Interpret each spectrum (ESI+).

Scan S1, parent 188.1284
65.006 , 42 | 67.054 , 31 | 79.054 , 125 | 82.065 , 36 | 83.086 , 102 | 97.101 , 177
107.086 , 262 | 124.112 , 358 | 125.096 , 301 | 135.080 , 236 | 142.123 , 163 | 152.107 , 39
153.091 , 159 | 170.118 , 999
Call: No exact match. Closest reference: Azelaic acid, O=C(O)CCCCCCCC(=O)O ([M+H]+ 189.1121), shifted by -0.9840 (+HN -O). Likely C9H17NO3, observed as [M+H]+. Treat the relationship as a lead only. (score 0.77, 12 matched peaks). tR 14.3 min. CE 30.
Peak formulas, by exact mass: m/z 67.054 C5H7+ loss of C4H11NO3; m/z 79.054 C6H7+ loss of C3H11NO3; m/z 82.065 C5H8N+ loss of C4H10O3; m/z 83.086 C6H11+ loss of C3H7NO3; m/z 97.101 C7H13+ loss of C2H5NO3; m/z 107.086 C8H11+ loss of CH7NO3; m/z 124.112 C8H14N+ loss of CH2O2 + H2O; m/z 125.096 C8H13O+ loss of CH5NO2; m/z 135.080 C9H11O+ loss of 2 H2O + NH3; m/z 142.123 C8H16NO+ loss of CH2O2; m/z 152.107 C9H14NO+ loss of 2 H2O; m/z 153.091 C9H13O2+ loss of H2O + NH3; m/z 170.118 C9H16NO2+ loss of H2O

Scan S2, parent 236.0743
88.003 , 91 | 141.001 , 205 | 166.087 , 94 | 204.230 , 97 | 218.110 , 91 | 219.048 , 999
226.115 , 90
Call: The ion is C12H14NO2S+. tR 14.3 min. CE 30.
Peak formulas, by exact mass: m/z 141.001 C6H5O2S+ loss of C6H9N; m/z 166.087 C9H12NO2+ loss of C3H2S; m/z 219.048 C12H11O2S+ loss of NH3

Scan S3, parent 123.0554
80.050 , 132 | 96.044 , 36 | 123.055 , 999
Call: Nicotinamide, NC(=O)c1cccnc1; C6H6N2O, [M+H]+. No standard was run. Likely class: Pyridines and derivatives. tR 14.3 min. CE 30.
Structure candidates for C6H6N2O [M+H]+, most likely first: Nicotinamide, NC(=O)c1cccnc1 0.93; Isonicotinamide, NC(=O)c1ccncc1 0.04; other 0.03
Peak formulas, by exact mass: m/z 80.050 C5H6N+ loss of HNCO; m/z 96.044 C5H6NO+ loss of HCN; m/z 123.055 C6H7N2O+ precursor

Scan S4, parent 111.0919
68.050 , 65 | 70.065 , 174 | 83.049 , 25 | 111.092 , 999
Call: The ion is C6H11N2+. tR 14.3 min. CE 30.
Peak formulas, by exact mass: m/z 68.050 C4H6N+ loss of C2H5N; m/z 70.065 C4H8N+ loss of C2H3N; m/z 111.092 C6H11N2+ precursor

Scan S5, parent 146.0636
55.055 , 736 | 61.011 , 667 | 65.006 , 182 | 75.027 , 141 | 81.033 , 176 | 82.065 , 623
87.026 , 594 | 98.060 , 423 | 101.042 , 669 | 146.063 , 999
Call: The ion is C6H12NOS+. Likely class: Sulfoxides. tR 14.3 min. CE 30.
Peak formulas, by exact mass: m/z 55.055 C4H7+ loss of C2H5NOS; m/z 61.011 C2H5S+ loss of C4H7NO; m/z 65.006 CH5OS+ loss of C5H7N; m/z 75.027 C3H7S+ loss of C3H5NO; m/z 81.033 C5H5O+ loss of CH7NS; m/z 82.065 C5H8N+ loss of CH4OS; m/z 87.026 C4H7S+ loss of C2H5NO; m/z 98.060 C5H8NO+ loss of CH4S; m/z 101.042 C5H9S+ loss of CH3NO; m/z 146.063 C6H12NOS+ precursor

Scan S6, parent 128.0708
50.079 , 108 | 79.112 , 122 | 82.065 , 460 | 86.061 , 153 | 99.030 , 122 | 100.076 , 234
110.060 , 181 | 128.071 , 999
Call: The ion is C6H10NO2+. tR 14.3 min. CE 30.
Peak formulas, by exact mass: m/z 82.065 C5H8N+ loss of CH2O2; m/z 86.061 C4H8NO+ loss of C2H2O; m/z 100.076 C5H10NO+ loss of CO; m/z 110.060 C6H8NO+ loss of H2O; m/z 128.071 C6H10NO2+ precursor

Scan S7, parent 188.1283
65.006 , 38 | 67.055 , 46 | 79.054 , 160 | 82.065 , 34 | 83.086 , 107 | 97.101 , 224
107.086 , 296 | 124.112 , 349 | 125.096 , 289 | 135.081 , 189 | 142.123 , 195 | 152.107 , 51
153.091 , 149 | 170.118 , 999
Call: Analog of Azelaic acid (O=C(O)CCCCCCCC(=O)O); mass difference -0.9840, +HN -O. So [M+H]+ of C9H17NO3. Treat the relationship as a lead only. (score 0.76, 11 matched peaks). tR 14.2 min. CE 30.
Peak formulas, by exact mass: m/z 67.055 C5H7+ loss of C4H11NO3; m/z 79.054 C6H7+ loss of C3H11NO3; m/z 82.065 C5H8N+ loss of C4H10O3; m/z 83.086 C6H11+ loss of C3H7NO3; m/z 97.101 C7H13+ loss of C2H5NO3; m/z 107.086 C8H11+ loss of CH7NO3; m/z 124.112 C8H14N+ loss of CH2O2 + H2O; m/z 125.096 C8H13O+ loss of CH5NO2; m/z 135.081 C9H11O+ loss of 2 H2O + NH3; m/z 142.123 C8H16NO+ loss of CH2O2; m/z 152.107 C9H14NO+ loss of 2 H2O; m/z 153.091 C9H13O2+ loss of H2O + NH3; m/z 170.118 C9H16NO2+ loss of H2O

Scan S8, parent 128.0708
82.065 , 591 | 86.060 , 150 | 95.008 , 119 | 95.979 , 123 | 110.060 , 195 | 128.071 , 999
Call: Ion C6H10NO2+, likely [M+H]+ of C6H9NO2; structure open. tR 14.3 min. CE 30.
Peak formulas, by exact mass: m/z 82.065 C5H8N+ loss of CH2O2; m/z 86.060 C4H8NO+ loss of C2H2O; m/z 110.060 C6H8NO+ loss of H2O; m/z 128.071 C6H10NO2+ precursor

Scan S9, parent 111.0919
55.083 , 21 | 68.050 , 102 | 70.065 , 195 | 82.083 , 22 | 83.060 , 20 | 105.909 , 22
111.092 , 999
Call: The ion is C6H11N2+. tR 14.2 min. CE 30.
Peak formulas, by exact mass: m/z 68.050 C4H6N+ loss of C2H5N; m/z 70.065 C4H8N+ loss of C2H3N; m/z 83.060 C4H7N2+ loss of C2H4; m/z 111.092 C6H11N2+ precursor

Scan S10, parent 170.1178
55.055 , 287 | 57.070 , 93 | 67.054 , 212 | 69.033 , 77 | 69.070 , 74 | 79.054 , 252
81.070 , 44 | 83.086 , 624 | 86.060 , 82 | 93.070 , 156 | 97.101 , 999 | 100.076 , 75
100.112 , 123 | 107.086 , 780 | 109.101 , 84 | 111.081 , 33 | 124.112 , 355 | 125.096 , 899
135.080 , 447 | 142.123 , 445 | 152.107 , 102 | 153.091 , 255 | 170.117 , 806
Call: The ion is C9H16NO2+. tR 14.3 min. CE 30.
Peak formulas, by exact mass: m/z 55.055 C4H7+ loss of C5H9NO2; m/z 57.070 C4H9+ loss of C5H7NO2; m/z 67.054 C5H7+ loss of C4H9NO2; m/z 69.033 C4H5O+ loss of C5H11NO; m/z 69.070 C5H9+ loss of C4H7NO2; m/z 79.054 C6H7+ loss of C3H9NO2; m/z 81.070 C6H9+ loss of C3H7NO2; m/z 83.086 C6H11+ loss of C3H5NO2; m/z 86.060 C4H8NO+ loss of C5H8O; m/z 93.070 C7H9+ loss of C2H7NO2; m/z 97.101 C7H13+ loss of C2H3NO2; m/z 100.076 C5H10NO+ loss of C4H6O; m/z 100.112 C6H14N+ loss of C3H2O2; m/z 107.086 C8H11+ loss of CH5NO2; m/z 109.101 C8H13+ loss of CH3NO2; m/z 124.112 C8H14N+ loss of CH2O2; m/z 125.096 C8H13O+ loss of CH3NO; m/z 135.080 C9H11O+ loss of H2O + NH3; m/z 142.123 C8H16NO+ loss of CO; m/z 152.107 C9H14NO+ loss of H2O; m/z 153.091 C9H13O2+ loss of NH3; m/z 170.117 C9H16NO2+ precursor

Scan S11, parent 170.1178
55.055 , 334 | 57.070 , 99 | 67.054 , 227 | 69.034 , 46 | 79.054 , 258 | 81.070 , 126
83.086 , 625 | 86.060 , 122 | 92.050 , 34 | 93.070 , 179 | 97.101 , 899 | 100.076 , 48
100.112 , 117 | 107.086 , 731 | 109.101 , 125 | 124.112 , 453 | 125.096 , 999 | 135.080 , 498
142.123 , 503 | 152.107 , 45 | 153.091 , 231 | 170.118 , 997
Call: The ion is C9H16NO2+. tR 14.3 min. CE 30.
Peak formulas, by exact mass: m/z 55.055 C4H7+ loss of C5H9NO2; m/z 57.070 C4H9+ loss of C5H7NO2; m/z 67.054 C5H7+ loss of C4H9NO2; m/z 69.034 C4H5O+ loss of C5H11NO; m/z 79.054 C6H7+ loss of C3H9NO2; m/z 81.070 C6H9+ loss of C3H7NO2; m/z 83.086 C6H11+ loss of C3H5NO2; m/z 86.060 C4H8NO+ loss of C5H8O; m/z 93.070 C7H9+ loss of C2H7NO2; m/z 97.101 C7H13+ loss of C2H3NO2; m/z 100.076 C5H10NO+ loss of C4H6O; m/z 100.112 C6H14N+ loss of C3H2O2; m/z 107.086 C8H11+ loss of CH5NO2; m/z 109.101 C8H13+ loss of CH3NO2; m/z 124.112 C8H14N+ loss of CH2O2; m/z 125.096 C8H13O+ loss of CH3NO; m/z 135.080 C9H11O+ loss of H2O + NH3; m/z 142.123 C8H16NO+ loss of CO; m/z 152.107 C9H14NO+ loss of H2O; m/z 153.091 C9H13O2+ loss of NH3; m/z 170.118 C9H16NO2+ precursor

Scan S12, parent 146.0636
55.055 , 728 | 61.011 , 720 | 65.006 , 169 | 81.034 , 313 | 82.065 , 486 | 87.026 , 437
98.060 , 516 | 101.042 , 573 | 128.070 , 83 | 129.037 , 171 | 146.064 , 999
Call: The ion is C6H12NOS+. Likely class: Sulfoxides. tR 14.3 min. CE 30.
Peak formulas, by exact mass: m/z 55.055 C4H7+ loss of C2H5NOS; m/z 61.011 C2H5S+ loss of C4H7NO; m/z 65.006 CH5OS+ loss of C5H7N; m/z 81.034 C5H5O+ loss of CH7NS; m/z 82.065 C5H8N+ loss of CH4OS; m/z 87.026 C4H7S+ loss of C2H5NO; m/z 98.060 C5H8NO+ loss of CH4S; m/z 101.042 C5H9S+ loss of CH3NO; m/z 129.037 C6H9OS+ loss of NH3; m/z 146.064 C6H12NOS+ precursor

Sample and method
Sample origin: Arabidopsis thaliana
MS platform: Thermo Q Exactive HF hybrid Orbitrap
Sample: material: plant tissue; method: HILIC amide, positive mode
Title: Arabidopsis Nit1 knockout metabolomics
